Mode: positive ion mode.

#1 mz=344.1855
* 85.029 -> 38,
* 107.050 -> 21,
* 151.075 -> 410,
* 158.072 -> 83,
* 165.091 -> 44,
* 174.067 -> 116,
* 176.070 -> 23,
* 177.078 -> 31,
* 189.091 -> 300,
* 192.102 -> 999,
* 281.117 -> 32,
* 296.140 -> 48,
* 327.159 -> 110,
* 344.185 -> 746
The ion is C20H26NO4+. Class: Isoquinolines and derivatives. Estimated probability 1.00. Retention 316 s.
Assigned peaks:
- m/z 151.075 C9H11O2+
- m/z 165.091 C10H13O2+
- m/z 174.067 C11H10O2+•
- m/z 189.091 C12H13O2+
- m/z 192.102 C11H14NO2+
- m/z 344.185 C20H26NO4+ precursor

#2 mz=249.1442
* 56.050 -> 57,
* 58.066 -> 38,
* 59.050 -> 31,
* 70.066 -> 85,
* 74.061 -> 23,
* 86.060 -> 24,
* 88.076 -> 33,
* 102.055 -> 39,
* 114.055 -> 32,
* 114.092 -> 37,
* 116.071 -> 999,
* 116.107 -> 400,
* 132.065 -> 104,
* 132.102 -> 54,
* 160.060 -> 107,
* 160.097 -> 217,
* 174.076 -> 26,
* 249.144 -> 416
The ion is C10H21N2O5+. Estimated probability 0.98. Retention 66 s.
Assigned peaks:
- m/z 56.050 C3H6N+
- m/z 70.066 C4H8N+
- m/z 116.071 C5H10NO2+
- m/z 116.107 C6H14NO+
- m/z 132.065 C5H10NO3+
- m/z 132.102 C6H14NO2+
- m/z 160.060 C6H10NO4+ (loss of C4H11NO)
- m/z 160.097 C7H14NO3+ (loss of C3H7NO2)
- m/z 249.144 C10H21N2O5+ precursor

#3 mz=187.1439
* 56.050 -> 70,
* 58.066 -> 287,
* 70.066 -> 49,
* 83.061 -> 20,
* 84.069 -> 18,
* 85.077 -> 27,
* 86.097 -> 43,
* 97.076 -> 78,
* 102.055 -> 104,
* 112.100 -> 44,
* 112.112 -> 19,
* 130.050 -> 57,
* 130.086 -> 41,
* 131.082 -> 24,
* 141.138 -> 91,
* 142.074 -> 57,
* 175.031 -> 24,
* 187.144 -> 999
The ion is C9H19N2O2+. Estimated probability 0.92. Retention 63 s.
Assigned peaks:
- m/z 56.050 C3H6N+
- m/z 58.066 C3H8N+
- m/z 70.066 C4H8N+
- m/z 83.061 C4H7N2+
- m/z 85.077 C4H9N2+
- m/z 86.097 C5H12N+
- m/z 97.076 C5H9N2+ (loss of C4H10O2)
- m/z 102.055 C4H8NO2+ (loss of C5H11N)
- m/z 112.112 C7H14N+ (loss of C2H5NO2)
- m/z 130.086 C6H12NO2+ (loss of C3H7N)
- m/z 131.082 C5H11N2O2+ (loss of C4H8)
- m/z 141.138 C8H17N2+ (loss of CH2O2)
- m/z 187.144 C9H19N2O2+ precursor

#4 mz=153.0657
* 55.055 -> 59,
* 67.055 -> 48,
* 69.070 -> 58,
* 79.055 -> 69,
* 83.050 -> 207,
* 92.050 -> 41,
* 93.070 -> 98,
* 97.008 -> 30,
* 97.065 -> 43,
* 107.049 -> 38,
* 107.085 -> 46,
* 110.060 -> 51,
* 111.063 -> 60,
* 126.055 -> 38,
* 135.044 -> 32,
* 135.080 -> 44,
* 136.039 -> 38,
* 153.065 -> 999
The ion is C7H9N2O2+. Estimated probability 0.98. Retention 276 s.
Possible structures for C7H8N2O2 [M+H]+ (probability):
- N1-Methyl-2-pyridone-5-carboxamide, Cn1cc(C(N)=O)ccc1=O, p=0.14
- not listed, p=0.86
Assigned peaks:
- m/z 55.055 C4H7+ (loss of C3H2N2O2)
- m/z 67.055 C5H7+ (loss of C2H2N2O2)
- m/z 69.070 C5H9+ (loss of C2N2O2)
- m/z 79.055 C6H7+ (loss of CH2N2O2)
- m/z 83.050 C5H7O+ (loss of C2H2N2O)
- m/z 92.050 C6H6N+ (loss of CH3NO2)
- m/z 97.065 C6H9O+ (loss of CN2O)
- m/z 110.060 C6H8NO+ (loss of HNCO)
- m/z 126.055 C6H8NO2+ (loss of HCN)
- m/z 136.039 C7H6NO2+ (loss of NH3)
- m/z 153.065 C7H9N2O2+ precursor

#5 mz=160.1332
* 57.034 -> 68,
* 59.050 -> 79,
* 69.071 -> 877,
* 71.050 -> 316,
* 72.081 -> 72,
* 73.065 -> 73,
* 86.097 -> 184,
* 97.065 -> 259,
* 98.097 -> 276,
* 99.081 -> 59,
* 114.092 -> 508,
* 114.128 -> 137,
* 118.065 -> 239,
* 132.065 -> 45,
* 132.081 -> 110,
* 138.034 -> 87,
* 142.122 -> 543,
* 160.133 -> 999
The ion is C8H18NO2+. Estimated probability 0.99. Retention 315 s.
Assigned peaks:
- m/z 57.034 C3H5O+
- m/z 59.050 C3H7O+
- m/z 69.071 C5H9+ (loss of C3H9NO2)
- m/z 71.050 C4H7O+ (loss of C4H11NO)
- m/z 72.081 C4H10N+ (loss of C4H8O2)
- m/z 73.065 C4H9O+ (loss of C4H9NO)
- m/z 86.097 C5H12N+ (loss of C3H6O2)
- m/z 97.065 C6H9O+ (loss of C2H9NO)
- m/z 98.097 C6H12N+ (loss of C2H6O2)
- m/z 99.081 C6H11O+ (loss of C2H7NO)
- m/z 114.092 C6H12NO+ (loss of C2H6O)
- m/z 114.128 C7H16N+ (loss of CH2O2)
- m/z 142.122 C8H16NO+ (loss of H2O)
- m/z 160.133 C8H18NO2+ precursor

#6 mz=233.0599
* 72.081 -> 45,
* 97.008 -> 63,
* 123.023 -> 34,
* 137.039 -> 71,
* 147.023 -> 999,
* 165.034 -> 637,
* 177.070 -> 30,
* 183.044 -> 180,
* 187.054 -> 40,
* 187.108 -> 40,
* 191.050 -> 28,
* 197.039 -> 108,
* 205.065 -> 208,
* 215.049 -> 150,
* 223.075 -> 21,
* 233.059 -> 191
Level 4: C16H9O2+. Retention 151 s.
Assigned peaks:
- m/z 183.044 C12H7O2+ (loss of C4H2)
- m/z 205.065 C15H9O+ (loss of CO)
- m/z 233.059 C16H9O2+ precursor

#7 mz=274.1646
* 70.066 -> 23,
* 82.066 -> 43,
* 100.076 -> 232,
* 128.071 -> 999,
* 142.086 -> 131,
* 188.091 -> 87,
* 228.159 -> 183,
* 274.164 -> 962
Ion C13H24NO5+, likely [M+H]+ of C13H23NO5; structure open. Class: Carboxylic acids and derivatives. Estimated probability 0.98. Retention 287 s.
Possible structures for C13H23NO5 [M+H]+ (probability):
- O=C(CCN1CCCC1C(=O)O)OCCCCCO (in silico), p=0.19
- not listed, p=0.81
Assigned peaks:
- m/z 82.066 C5H8N+
- m/z 100.076 C5H10NO+
- m/z 128.071 C6H10NO2+
- m/z 142.086 C7H12NO2+
- m/z 188.091 C8H14NO4+ (loss of C5H10O)
- m/z 228.159 C12H22NO3+ (loss of CH2O2)
- m/z 274.164 C13H24NO5+ precursor

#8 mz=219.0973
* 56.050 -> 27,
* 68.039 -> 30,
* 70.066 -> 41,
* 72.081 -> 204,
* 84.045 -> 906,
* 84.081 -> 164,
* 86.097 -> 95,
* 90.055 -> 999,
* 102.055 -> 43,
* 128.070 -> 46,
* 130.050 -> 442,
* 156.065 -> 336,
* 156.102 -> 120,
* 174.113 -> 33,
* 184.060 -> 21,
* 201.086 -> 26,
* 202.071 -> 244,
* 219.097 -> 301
Ion C8H15N2O5+, likely [M+H]+ of C8H14N2O5; structure open. Class: Carboxylic acids and derivatives. Estimated probability 0.98. Retention 77 s.
Possible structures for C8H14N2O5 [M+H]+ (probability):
- CC(NC(=O)CCC(N)C(=O)O)C(=O)O, p=0.19
- not listed, p=0.81
Assigned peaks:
- m/z 70.066 C4H8N+
- m/z 72.081 C4H10N+
- m/z 84.045 C4H6NO+
- m/z 84.081 C5H10N+
- m/z 86.097 C5H12N+
- m/z 90.055 C3H8NO2+
- m/z 102.055 C4H8NO2+
- m/z 128.070 C6H10NO2+ (loss of C2H5NO3)
- m/z 130.050 C5H8NO3+ (loss of C3H7NO2)
- m/z 156.065 C7H10NO3+ (loss of CH5NO2)
- m/z 202.071 C8H12NO5+ (loss of NH3)
- m/z 219.097 C8H15N2O5+ precursor

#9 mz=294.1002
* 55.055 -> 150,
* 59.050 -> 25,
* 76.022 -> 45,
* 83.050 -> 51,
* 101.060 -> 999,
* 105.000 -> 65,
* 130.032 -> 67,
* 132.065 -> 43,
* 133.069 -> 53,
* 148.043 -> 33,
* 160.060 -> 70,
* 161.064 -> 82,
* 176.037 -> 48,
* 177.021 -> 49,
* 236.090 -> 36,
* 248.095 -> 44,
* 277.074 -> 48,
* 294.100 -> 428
The ion is C11H20NO6S+. Estimated probability 0.98. Retention 296 s.
Assigned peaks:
- m/z 55.055 C4H7+
- m/z 76.022 C2H6NS+
- m/z 83.050 C5H7O+
- m/z 101.060 C5H9O2+
- m/z 105.000 C3H5O2S+
- m/z 130.032 C5H8NOS+
- m/z 132.065 C5H10NO3+
- m/z 133.069 C6H13OS+
- m/z 160.060 C6H10NO4+
- m/z 161.064 C7H13O2S+
- m/z 176.037 C6H10NO3S+
- m/z 294.100 C11H20NO6S+ precursor

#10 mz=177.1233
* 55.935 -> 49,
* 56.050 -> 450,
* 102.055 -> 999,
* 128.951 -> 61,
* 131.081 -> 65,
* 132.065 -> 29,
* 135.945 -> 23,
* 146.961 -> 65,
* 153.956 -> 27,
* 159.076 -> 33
The ion is C7H17N2O3+. Class: Carboxylic acids and derivatives. Estimated probability 0.98. Retention 103 s.
Assigned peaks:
- m/z 56.050 C3H6N+
- m/z 102.055 C4H8NO2+ (loss of C3H9NO)
- m/z 131.081 C5H11N2O2+ (loss of C2H6O)

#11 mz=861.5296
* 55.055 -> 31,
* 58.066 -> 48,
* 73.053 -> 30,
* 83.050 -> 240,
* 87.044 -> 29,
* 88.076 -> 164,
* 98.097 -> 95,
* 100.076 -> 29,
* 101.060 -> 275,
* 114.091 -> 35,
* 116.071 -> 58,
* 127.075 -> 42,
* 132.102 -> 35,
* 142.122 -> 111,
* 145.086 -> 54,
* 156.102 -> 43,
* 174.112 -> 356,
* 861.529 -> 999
Ion C43H77N2O15+, likely [M+H]+ of C43H76N2O15; structure open. Estimated probability 0.92. Retention 308 s.
Possible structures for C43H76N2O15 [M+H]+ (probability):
- COC(C(O)CC(=O)O)C(OC1OC(C)C(OC2CC(C)(O)C(O)C(C)O2)C(N(C)C)C1O)C(CC=O)CC(C)C(C=CC=CCC(C)O)OC1CCC(N(C)C)C(C)O1 (in silico), p=0.10
- COC1C(O)CC(=O)OC(C)CC=CC=CC(OC2CCC(N(C)C)C(C)O2)C(C)CC(C(O)CO)C1OC1OC(C)C(OC2CC(C)(O)C(O)C(C)O2)C(N(C)C)C1O (in silico), p=0.03
- not listed, p=0.87
Assigned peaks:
- m/z 55.055 C4H7+
- m/z 58.066 C3H8N+
- m/z 83.050 C5H7O+
- m/z 87.044 C4H7O2+
- m/z 88.076 C4H10NO+
- m/z 98.097 C6H12N+
- m/z 100.076 C5H10NO+
- m/z 101.060 C5H9O2+
- m/z 114.091 C6H12NO+
- m/z 116.071 C5H10NO2+
- m/z 127.075 C7H11O2+
- m/z 132.102 C6H14NO2+
- m/z 142.122 C8H16NO+
- m/z 145.086 C7H13O3+
- m/z 156.102 C8H14NO2+
- m/z 174.112 C8H16NO3+
- m/z 861.529 C43H77N2O15+ precursor

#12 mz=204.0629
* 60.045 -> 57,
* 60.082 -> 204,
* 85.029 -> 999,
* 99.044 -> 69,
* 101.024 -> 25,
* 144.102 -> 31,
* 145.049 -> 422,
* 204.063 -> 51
The ion is C9H11NNaO3+. Another ion of the same compound would help confirm this. Estimated probability 0.93. Retention 88 s.
Assigned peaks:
- m/z 60.045 C2H6NO+
- m/z 85.029 C4H5O2+
- m/z 99.044 C5H7O2+
- m/z 145.049 C7H8NNaO+•
- m/z 204.063 C9H11NNaO3+ precursor

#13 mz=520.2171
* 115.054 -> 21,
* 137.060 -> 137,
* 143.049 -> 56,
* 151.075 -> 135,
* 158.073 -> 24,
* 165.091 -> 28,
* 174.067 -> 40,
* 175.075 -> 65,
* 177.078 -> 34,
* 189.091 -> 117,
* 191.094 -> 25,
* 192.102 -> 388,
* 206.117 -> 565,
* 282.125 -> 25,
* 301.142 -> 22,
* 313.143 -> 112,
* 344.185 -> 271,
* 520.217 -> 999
Ion C26H34NO10+, likely [M+H]+ of C26H33NO10; structure open. Estimated probability 0.98. Retention 295 s.
Assigned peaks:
- m/z 137.060 C8H9O2+
- m/z 143.049 C10H7O+
- m/z 151.075 C9H11O2+
- m/z 165.091 C10H13O2+
- m/z 175.075 C11H11O2+
- m/z 189.091 C12H13O2+
- m/z 192.102 C11H14NO2+
- m/z 206.117 C12H16NO2+
- m/z 344.185 C17H28O7+•
- m/z 520.217 C26H34NO10+ precursor

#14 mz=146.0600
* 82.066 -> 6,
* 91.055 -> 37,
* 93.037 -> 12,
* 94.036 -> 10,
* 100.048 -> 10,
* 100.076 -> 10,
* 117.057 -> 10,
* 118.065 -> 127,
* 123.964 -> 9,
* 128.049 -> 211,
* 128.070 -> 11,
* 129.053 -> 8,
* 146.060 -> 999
The ion is C9H8NO+. Estimated probability 1.00. Retention 317 s.
Assigned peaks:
- m/z 91.055 C7H7+ (loss of C2HNO)
- m/z 118.065 C8H8N+ (loss of CO)
- m/z 128.049 C9H6N+ (loss of H2O)
- m/z 146.060 C9H8NO+ precursor

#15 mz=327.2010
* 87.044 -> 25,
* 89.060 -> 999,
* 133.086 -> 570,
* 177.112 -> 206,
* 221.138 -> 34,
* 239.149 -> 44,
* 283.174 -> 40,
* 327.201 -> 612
The ion is C14H31O8+. Estimated probability 1.00. Retention 300 s.
Assigned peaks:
- m/z 89.060 C4H9O2+
- m/z 133.086 C6H13O3+
- m/z 177.112 C8H17O4+
- m/z 327.201 C14H31O8+ precursor

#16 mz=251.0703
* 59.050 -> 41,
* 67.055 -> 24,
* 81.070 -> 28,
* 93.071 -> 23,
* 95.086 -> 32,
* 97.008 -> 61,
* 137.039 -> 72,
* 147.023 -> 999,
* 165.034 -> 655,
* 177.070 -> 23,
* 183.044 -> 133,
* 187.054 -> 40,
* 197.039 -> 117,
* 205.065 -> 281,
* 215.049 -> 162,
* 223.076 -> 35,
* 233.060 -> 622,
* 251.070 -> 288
Precursor ion composition C16H11O3+; no structure assigned. Retention 155 s.
Assigned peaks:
- m/z 183.044 C12H7O2+ (loss of C4H4O)
- m/z 205.065 C15H9O+ (loss of CH2O2)
- m/z 233.060 C16H9O2+ (loss of H2O)
- m/z 251.070 C16H11O3+ precursor

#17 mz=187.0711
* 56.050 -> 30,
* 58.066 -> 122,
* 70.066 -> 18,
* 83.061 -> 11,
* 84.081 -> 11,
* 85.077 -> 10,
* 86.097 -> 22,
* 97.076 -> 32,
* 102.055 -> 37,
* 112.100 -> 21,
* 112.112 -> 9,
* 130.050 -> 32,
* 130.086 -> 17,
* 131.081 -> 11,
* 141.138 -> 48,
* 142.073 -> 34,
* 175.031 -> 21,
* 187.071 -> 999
The ion is C7H11N2O4+. Estimated probability 0.93. Retention 62 s.
Assigned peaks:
- m/z 56.050 C3H6N+
- m/z 58.066 C3H8N+
- m/z 70.066 C4H8N+
- m/z 83.061 C4H7N2+
- m/z 84.081 C5H10N+
- m/z 85.077 C4H9N2+
- m/z 97.076 C5H9N2+ (loss of C2H2O4)
- m/z 102.055 C4H8NO2+ (loss of C3H3NO2)
- m/z 130.050 C5H8NO3+ (loss of C2H3NO)
- m/z 131.081 C5H11N2O2+ (loss of C2O2)
- m/z 187.071 C7H11N2O4+ precursor

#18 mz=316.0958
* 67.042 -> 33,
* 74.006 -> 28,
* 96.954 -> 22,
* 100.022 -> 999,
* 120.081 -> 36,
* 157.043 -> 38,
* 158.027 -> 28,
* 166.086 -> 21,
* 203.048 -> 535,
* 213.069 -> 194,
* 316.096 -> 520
Ion C12H18N3O5S+, likely [M+H]+ of C12H17N3O5S; structure open. Estimated probability 0.94. Retention 281 s.
Assigned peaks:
- m/z 100.022 C4H6NS+
- m/z 203.048 C7H11N2O3S+
- m/z 316.096 C12H18N3O5S+ precursor

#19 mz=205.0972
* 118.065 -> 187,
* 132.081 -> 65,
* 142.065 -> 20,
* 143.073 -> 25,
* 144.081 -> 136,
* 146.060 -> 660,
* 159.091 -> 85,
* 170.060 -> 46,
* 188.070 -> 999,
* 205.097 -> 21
The ion is C11H13N2O2+. Class: Indoles and derivatives. Estimated probability 1.00. Retention 292 s.
Assigned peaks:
- m/z 118.065 C8H8N+ (loss of C3H5NO2)
- m/z 132.081 C9H10N+ (loss of C2H3NO2)
- m/z 144.081 C10H10N+ (loss of CH3NO2)
- m/z 146.060 C9H8NO+ (loss of C2H5NO)
- m/z 159.091 C10H11N2+ (loss of CH2O2)
- m/z 170.060 C11H8NO+ (loss of H2O + NH3)
- m/z 188.070 C11H10NO2+ (loss of NH3)
- m/z 205.097 C11H13N2O2+ precursor

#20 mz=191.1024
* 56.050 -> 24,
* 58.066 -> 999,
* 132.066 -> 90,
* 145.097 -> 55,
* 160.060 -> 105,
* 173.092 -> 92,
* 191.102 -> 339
Ion C7H15N2O4+, likely [M+H]+ of C7H14N2O4; structure open. Class: Carboxylic acids and derivatives. Estimated probability 0.98. Retention 54 s.
Assigned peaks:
- m/z 58.066 C3H8N+
- m/z 132.066 C5H10NO3+ (loss of C2H5NO)
- m/z 145.097 C6H13N2O2+ (loss of CH2O2)
- m/z 160.060 C6H10NO4+ (loss of CH5N)
- m/z 173.092 C7H13N2O3+ (loss of H2O)
- m/z 191.102 C7H15N2O4+ precursor

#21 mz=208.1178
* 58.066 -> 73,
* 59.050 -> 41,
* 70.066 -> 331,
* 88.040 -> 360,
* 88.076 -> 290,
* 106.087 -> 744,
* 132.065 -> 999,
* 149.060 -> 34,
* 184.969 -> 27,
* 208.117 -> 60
Tentative composition C8H18NO5+. Estimated probability 0.68. Retention 286 s.
Assigned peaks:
- m/z 58.066 C3H8N+
- m/z 59.050 C3H7O+
- m/z 70.066 C4H8N+
- m/z 88.040 C3H6NO2+
- m/z 88.076 C4H10NO+
- m/z 106.087 C4H12NO2+
- m/z 132.065 C5H10NO3+ (loss of C3H8O2)
- m/z 208.117 C8H18NO5+ precursor

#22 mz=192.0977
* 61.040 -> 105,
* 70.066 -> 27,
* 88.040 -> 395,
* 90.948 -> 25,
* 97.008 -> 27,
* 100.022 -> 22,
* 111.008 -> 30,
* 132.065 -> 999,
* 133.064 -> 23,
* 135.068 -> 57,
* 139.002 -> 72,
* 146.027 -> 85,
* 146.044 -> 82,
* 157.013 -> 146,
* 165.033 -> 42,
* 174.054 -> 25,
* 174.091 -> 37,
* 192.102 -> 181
Ion C6H14N3O4+, likely [M+H]+ of C6H13N3O4; structure open. Class: Carboxylic acids and derivatives. Estimated probability 0.93. Retention 106 s.
Assigned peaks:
- m/z 88.040 C3H6NO2+
- m/z 132.065 C5H10NO3+ (loss of CH4N2O)
- m/z 146.044 C5H8NO4+ (loss of CH6N2)

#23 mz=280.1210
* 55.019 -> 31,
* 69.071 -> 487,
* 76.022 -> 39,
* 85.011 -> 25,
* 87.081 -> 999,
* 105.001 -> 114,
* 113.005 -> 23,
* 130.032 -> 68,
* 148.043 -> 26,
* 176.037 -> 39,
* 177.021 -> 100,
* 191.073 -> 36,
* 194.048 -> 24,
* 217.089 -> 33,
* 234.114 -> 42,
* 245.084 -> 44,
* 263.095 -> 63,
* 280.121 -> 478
The ion is C11H22NO5S+. Class: Carboxylic acids and derivatives. Estimated probability 1.00. Retention 293 s.
Assigned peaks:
- m/z 69.071 C5H9+
- m/z 87.081 C5H11O+
- m/z 105.001 C3H5O2S+
- m/z 130.032 C5H8NOS+
- m/z 245.084 C11H17O4S+ (loss of H2O + NH3)
- m/z 263.095 C11H19O5S+ (loss of NH3)
- m/z 280.121 C11H22NO5S+ precursor

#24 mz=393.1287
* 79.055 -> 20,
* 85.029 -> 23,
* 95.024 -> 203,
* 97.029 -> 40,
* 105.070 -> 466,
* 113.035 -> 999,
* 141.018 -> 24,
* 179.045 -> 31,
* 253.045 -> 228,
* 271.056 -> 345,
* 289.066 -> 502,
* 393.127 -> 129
Ion C18H21N2O8+, likely [M+H]+ of C18H20N2O8; structure open. Estimated probability 0.94. Retention 299 s.
Possible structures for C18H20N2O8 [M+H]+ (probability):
- CC(c1ccccc1)n1cncc1C(=O)OC1OC(C(=O)O)C(O)C(O)C1O (in silico), p=0.15
- not listed, p=0.85
Assigned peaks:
- m/z 95.024 C4H3N2O+
- m/z 105.070 C8H9+
- m/z 113.035 C4H5N2O2+
- m/z 393.127 C18H21N2O8+ precursor

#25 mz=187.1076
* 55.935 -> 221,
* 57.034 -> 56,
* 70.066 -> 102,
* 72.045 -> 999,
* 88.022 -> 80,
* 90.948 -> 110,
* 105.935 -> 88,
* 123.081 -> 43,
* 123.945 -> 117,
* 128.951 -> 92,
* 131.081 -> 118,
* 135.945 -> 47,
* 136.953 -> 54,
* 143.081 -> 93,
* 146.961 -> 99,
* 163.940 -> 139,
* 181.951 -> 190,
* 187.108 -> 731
The ion is C8H15N2O3+. Another ion of the same compound would help confirm this. Estimated probability 0.92. Retention 287 s.
Assigned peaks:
- m/z 57.034 C3H5O+
- m/z 70.066 C4H8N+
- m/z 72.045 C3H6NO+
- m/z 131.081 C5H11N2O2+ (loss of C3H4O)
- m/z 143.081 C6H11N2O2+ (loss of C2H4O)
- m/z 187.108 C8H15N2O3+ precursor

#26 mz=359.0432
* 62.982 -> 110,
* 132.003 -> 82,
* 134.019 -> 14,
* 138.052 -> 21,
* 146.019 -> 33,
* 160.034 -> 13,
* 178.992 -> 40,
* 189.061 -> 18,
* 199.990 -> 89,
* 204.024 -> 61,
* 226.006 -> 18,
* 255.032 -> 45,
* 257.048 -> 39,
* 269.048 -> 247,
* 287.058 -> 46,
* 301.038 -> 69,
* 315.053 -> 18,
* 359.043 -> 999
No confident match or formula. Retention 66 s.

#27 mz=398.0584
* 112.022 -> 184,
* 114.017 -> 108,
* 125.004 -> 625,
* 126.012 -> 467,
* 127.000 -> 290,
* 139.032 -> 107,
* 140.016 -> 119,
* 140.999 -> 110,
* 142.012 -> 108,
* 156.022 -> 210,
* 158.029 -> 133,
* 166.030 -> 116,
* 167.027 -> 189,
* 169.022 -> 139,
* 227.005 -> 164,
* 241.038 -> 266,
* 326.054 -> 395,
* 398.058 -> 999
Ion C14H16N5O5S2+, likely [M+H]+ of C14H15N5O5S2; structure open. Class: Lactams. Estimated probability 0.97. Retention 309 s.
Possible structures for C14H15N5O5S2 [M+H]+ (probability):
- cefetamet, CON=C(C(=O)NC1C(=O)N2C(C(=O)O)=C(C)CSC12)c1csc(=N)[nH]1, p=0.30
- CON=C(C(=O)NC(C=O)C1N=C(C(=O)O)C(C)=CS1)c1csc(N)n1, p=0.13
- CON=C(C(=O)NC1C(=O)N2C1SC1(C)CC21C(=O)O)c1csc(N)n1, p=0.08
- CON=C(C(=O)C1(N)C(=O)N2C(C(=O)O)=C(C)CSC21)c1csc(N)n1, p=0.08
- CON=C(C(=O)NC1C(=O)N2C(C(=O)O)=CC(C)SC12)c1csc(N)n1, p=0.03
- not listed, p=0.38
Assigned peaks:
- m/z 112.022 C5H6NS+
- m/z 125.004 C4H3N3S+•
- m/z 126.012 C4H4N3S+
- m/z 139.032 C6H7N2S+
- m/z 140.016 C6H6NOS+
- m/z 140.999 C4H3N3OS+•
- m/z 156.022 C5H6N3OS+
- m/z 167.027 C7H7N2OS+
- m/z 227.005 C6H11O5S2+
- m/z 398.058 C14H16N5O5S2+ precursor

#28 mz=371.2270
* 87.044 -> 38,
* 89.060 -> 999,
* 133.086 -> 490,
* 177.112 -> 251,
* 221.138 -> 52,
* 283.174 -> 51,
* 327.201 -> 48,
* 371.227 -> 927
[M+H]+ of C16H34O9: Octaethylene glycol, OCCOCCOCCOCCOCCOCCOCCOCCO. Class: Organooxygen compounds. Estimated probability 0.92. Retention 303 s.
Possible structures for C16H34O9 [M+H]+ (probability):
- Octaethylene glycol, OCCOCCOCCOCCOCCOCCOCCOCCO, p=0.92
- not listed, p=0.08
Assigned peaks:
- m/z 89.060 C4H9O2+
- m/z 133.086 C6H13O3+
- m/z 177.112 C8H17O4+
- m/z 221.138 C10H21O5+
- m/z 371.227 C16H35O9+ precursor

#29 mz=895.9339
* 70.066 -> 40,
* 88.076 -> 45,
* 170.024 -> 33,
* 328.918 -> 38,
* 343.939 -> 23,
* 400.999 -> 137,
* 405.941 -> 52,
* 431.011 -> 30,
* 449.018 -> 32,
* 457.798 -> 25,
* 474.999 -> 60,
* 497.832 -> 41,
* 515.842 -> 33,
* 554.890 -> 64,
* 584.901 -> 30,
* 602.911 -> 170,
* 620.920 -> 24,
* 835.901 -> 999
Unknown. Retention 278 s.

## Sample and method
Sample origin: Homo sapiens
Study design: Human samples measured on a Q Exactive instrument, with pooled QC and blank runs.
This injection: method: Q Exactive
Dataset: data grenoble-08-06-2020-blabla
